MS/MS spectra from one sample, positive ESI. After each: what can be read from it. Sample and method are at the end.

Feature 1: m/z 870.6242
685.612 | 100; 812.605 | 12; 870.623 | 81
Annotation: The ion is C48H89NO10P+. Class: Glycerophospholipids. tR 7.1 min.
Peaks: 685.612 C45H81O4+; 870.623 C48H89NO10P+ (precursor)

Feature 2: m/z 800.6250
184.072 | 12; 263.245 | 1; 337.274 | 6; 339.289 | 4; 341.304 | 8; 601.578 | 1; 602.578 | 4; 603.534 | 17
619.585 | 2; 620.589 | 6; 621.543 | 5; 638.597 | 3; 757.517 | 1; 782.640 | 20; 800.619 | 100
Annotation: monogalactosyldiacylglycerol; MGDG 36:2; C45H82O10; [M+NH4]+. tR 7.3 min.
Peaks: 337.274 C21H37O3+; 339.289 C21H39O3+; 341.304 C21H41O3+; 602.578 C44H74+•; 603.534 C39H71O4+; 620.589 C44H76O+•; 621.543 C39H73O5+; 638.597 C44H78O2+•; 800.619 C45H86NO10+ (precursor)

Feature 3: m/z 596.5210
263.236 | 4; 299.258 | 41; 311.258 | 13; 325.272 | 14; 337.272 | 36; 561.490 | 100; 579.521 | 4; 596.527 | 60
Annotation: DG 33:2, C36H66O5, [M+NH4]+; diacylglycerol by its class-specific fragments. tR 7.3 min.
Peaks: 263.236 C18H31O+; 299.258 C18H35O3+; 311.258 C19H35O3+; 325.272 C20H37O3+; 337.272 C21H37O3+; 561.490 C36H65O4+ loss of H2O + NH3; 596.527 C36H70NO5+ (precursor)

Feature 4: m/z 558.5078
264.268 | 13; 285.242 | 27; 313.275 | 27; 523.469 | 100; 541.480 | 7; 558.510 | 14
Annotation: Fragments are those of a diacylglycerol. Mass fits DG 14:0_16:0, C33H64O5, as [M+NH4]+. tR 7.4 min.
Peaks: 264.268 C18H34N+; 285.242 C17H33O3+; 313.275 C19H37O3+; 523.469 C33H63O4+ loss of H2O + NH3; 541.480 C33H65O5+ loss of NH3; 558.510 C33H68NO5+ (precursor)

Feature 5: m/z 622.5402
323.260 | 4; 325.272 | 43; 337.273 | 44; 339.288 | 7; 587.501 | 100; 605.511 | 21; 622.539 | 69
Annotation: diacylglycerol; DG 17:1_18:2; C38H68O5; [M+NH4]+. tR 7.5 min.
Peaks: 325.272 C20H37O3+; 337.273 C21H37O3+; 339.288 C21H39O3+; 587.501 C38H67O4+ loss of H2O + NH3; 605.511 C38H69O5+ loss of NH3; 622.539 C38H72NO5+ (precursor)

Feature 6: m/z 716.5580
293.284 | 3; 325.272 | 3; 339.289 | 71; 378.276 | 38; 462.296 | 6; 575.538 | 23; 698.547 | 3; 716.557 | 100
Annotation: The ion is C40H79NO7P+. Class: Glycerophospholipids. tR 7.5 min.
Peaks: 293.284 C20H37O+; 325.272 C20H37O3+; 339.289 C21H39O3+; 462.296 C23H45NO6P+; 575.538 C38H71O3+; 698.547 C40H77NO6P+ loss of H2O; 716.557 C40H79NO7P+ (precursor)

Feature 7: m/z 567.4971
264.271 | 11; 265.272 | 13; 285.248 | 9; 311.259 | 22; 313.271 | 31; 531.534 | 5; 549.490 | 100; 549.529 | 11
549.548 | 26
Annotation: Likely formula C35H66O5 ([M+H]+, ion C35H67O5+). Class: Glycerolipids. tR 7.5 min.
Peaks: 311.259 C19H35O3+; 549.490 C35H65O4+ loss of H2O

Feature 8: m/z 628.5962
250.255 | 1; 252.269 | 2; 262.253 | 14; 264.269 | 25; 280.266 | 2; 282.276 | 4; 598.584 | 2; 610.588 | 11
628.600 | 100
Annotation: Likely formula C42H79NO3 ([M+H-H2O]+, ion C42H78NO2+). Class: Sphingolipids. tR 7.6 min.
Peaks: 252.269 C17H34N+; 262.253 C18H32N+; 264.269 C18H34N+; 610.588 C42H76NO+ loss of H2O; 628.600 C42H78NO2+ (precursor)

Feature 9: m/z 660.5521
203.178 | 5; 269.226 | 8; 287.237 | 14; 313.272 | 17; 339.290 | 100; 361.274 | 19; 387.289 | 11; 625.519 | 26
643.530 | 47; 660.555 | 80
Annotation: Fragments are those of a diacylglycerol. Mass fits DG 38:5, C41H70O5, as [M+NH4]+. Only the total of carbons and double bonds is known. tR 7.6 min.
Peaks: 203.178 C15H23+; 269.226 C20H29+; 287.237 C20H31O+; 313.272 C19H37O3+; 339.290 C21H39O3+; 361.274 C23H37O3+; 387.289 C25H39O3+; 625.519 C41H69O4+ loss of H2O + NH3; 643.530 C41H71O5+ loss of NH3; 660.555 C41H74NO5+ (precursor)

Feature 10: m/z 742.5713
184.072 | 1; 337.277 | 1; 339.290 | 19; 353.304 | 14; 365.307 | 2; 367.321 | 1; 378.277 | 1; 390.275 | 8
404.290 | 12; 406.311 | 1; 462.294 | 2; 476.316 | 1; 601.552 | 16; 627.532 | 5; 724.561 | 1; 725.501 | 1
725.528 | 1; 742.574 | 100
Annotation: The ion is C42H81NO7P+. Class: Glycerophospholipids. tR 7.6 min.
Peaks: 184.072 C5H15NO4P+; 339.290 C21H39O3+; 353.304 C22H41O3+; 367.321 C23H43O3+; 390.275 C20H41NO4P+; 404.290 C21H43NO4P+; 406.311 C28H40NO+; 462.294 C23H45NO6P+; 601.552 C40H73O3+; 627.532 C41H71O4+; 724.561 C42H79NO6P+ loss of H2O; 742.574 C42H81NO7P+ (precursor)

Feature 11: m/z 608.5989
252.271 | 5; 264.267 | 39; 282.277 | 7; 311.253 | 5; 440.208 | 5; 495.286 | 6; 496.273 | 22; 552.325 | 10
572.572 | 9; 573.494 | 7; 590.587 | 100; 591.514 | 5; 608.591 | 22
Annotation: ceramide; Cer 18:1;O2/21:0; C39H77NO3; [M+H]+. tR 7.7 min.
Peaks: 264.267 C18H34N+; 282.277 C18H36NO+; 572.572 C39H74NO+ loss of 2 H2O; 590.587 C39H76NO2+ loss of H2O; 608.591 C39H78NO3+ (precursor)

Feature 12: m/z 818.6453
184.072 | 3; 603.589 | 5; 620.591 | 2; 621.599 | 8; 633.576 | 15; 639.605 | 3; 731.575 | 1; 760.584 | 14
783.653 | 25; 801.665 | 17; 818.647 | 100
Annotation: [M+Na]+ of HexCer 41:2;O2, C47H89NO8. Another ion of the same compound would help confirm this. tR 7.7 min.
Peaks: 620.591 C38H79NNaO3+; 621.599 C44H77O+; 760.584 C44H81NaO8+•; 818.647 C47H89NNaO8+ (precursor)

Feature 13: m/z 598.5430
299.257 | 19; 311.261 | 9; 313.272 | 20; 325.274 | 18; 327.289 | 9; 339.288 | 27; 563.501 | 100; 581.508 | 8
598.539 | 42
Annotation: DG 33:1, C36H68O5, [M+NH4]+; diacylglycerol by its class-specific fragments. tR 7.7 min.
Peaks: 299.257 C18H35O3+; 313.272 C19H37O3+; 325.274 C20H37O3+; 327.289 C20H39O3+; 339.288 C21H39O3+; 563.501 C36H67O4+ loss of H2O + NH3; 581.508 C36H69O5+ loss of NH3; 598.539 C36H72NO5+ (precursor)

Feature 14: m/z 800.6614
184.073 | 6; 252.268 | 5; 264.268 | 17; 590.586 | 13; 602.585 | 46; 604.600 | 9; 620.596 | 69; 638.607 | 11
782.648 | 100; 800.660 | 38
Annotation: The ion is C46H90NO9+. tR 7.7 min.
Peaks: 252.268 C17H34N+; 264.268 C18H34N+; 590.586 C39H76NO2+; 602.585 C40H76NO2+; 604.600 C40H78NO2+; 620.596 C40H78NO3+; 638.607 C40H80NO4+; 782.648 C46H88NO8+ loss of H2O; 800.660 C46H90NO9+ (precursor)

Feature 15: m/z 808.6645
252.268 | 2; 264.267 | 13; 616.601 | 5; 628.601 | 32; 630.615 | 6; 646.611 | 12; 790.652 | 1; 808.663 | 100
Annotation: Lipid: HexCer 18:1;O2/24:2 (C48H89NO8, [M+H]+). tR 7.8 min.
Peaks: 252.268 C17H34N+; 264.267 C18H34N+; 616.601 C41H78NO2+; 628.601 C42H78NO2+; 630.615 C42H80NO2+; 646.611 C42H80NO3+; 790.652 C48H88NO7+ loss of H2O; 808.663 C48H90NO8+ (precursor)

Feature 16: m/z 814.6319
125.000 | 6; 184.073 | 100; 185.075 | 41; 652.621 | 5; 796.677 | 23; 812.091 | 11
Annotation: phosphatidylcholine; PC 38:2; C46H88NO8P; [M+H]+. tR 7.8 min.
Peaks: 125.000 C2H6O4P+; 184.073 C5H15NO4P+; 652.621 C41H82NO4+

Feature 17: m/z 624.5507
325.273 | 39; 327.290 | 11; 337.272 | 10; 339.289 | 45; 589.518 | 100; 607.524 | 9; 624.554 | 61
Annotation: Likely formula C38H70O5 ([M+NH4]+, ion C38H74NO5+). Class: Glycerolipids. tR 7.8 min.
Peaks: 325.273 C20H37O3+; 327.290 C20H39O3+; 337.272 C21H37O3+; 339.289 C21H39O3+; 589.518 C38H69O4+ loss of H2O + NH3; 607.524 C38H71O5+ loss of NH3; 624.554 C38H74NO5+ (precursor)

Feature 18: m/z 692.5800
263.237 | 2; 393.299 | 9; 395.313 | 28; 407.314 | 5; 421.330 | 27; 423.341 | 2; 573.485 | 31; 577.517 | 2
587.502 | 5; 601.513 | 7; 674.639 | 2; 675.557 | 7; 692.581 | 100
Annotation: Best ion formula, uncertain: C42H78NO6+. tR 8.4 min.
Peaks: 263.237 C18H31O+; 393.299 C24H41O4+; 395.313 C24H43O4+; 407.314 C25H43O4+; 421.330 C26H45O4+; 573.485 C37H65O4+; 577.517 C37H69O4+; 587.502 C38H67O4+; 601.513 C39H69O4+ loss of C3H9NO2; 675.557 C42H75O6+ loss of NH3; 692.581 C42H78NO6+ (precursor)

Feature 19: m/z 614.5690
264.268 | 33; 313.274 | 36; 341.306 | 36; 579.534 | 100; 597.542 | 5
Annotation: The ion is C37H76NO5+. Class: Glycerolipids. tR 8.4 min.
Peaks: 264.268 C18H34N+; 313.274 C19H37O3+; 341.306 C21H41O3+; 579.534 C37H71O4+ loss of H2O + NH3; 597.542 C37H73O5+ loss of NH3

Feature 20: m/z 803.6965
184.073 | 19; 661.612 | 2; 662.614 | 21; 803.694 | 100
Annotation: Lipid: SM 41:0;O2 (C46H95N2O6P, [M+H]+). tR 8.4 min.
Peaks: 184.073 C5H15NO4P+; 662.614 C39H85NO4P+; 803.694 C46H96N2O6P+ (precursor)

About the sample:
Organism: Mus musculus
Treatment: high-fat diet
Material: sciatic nerve
Time: 24 weeks of age
Strain: C57BL/6
Title: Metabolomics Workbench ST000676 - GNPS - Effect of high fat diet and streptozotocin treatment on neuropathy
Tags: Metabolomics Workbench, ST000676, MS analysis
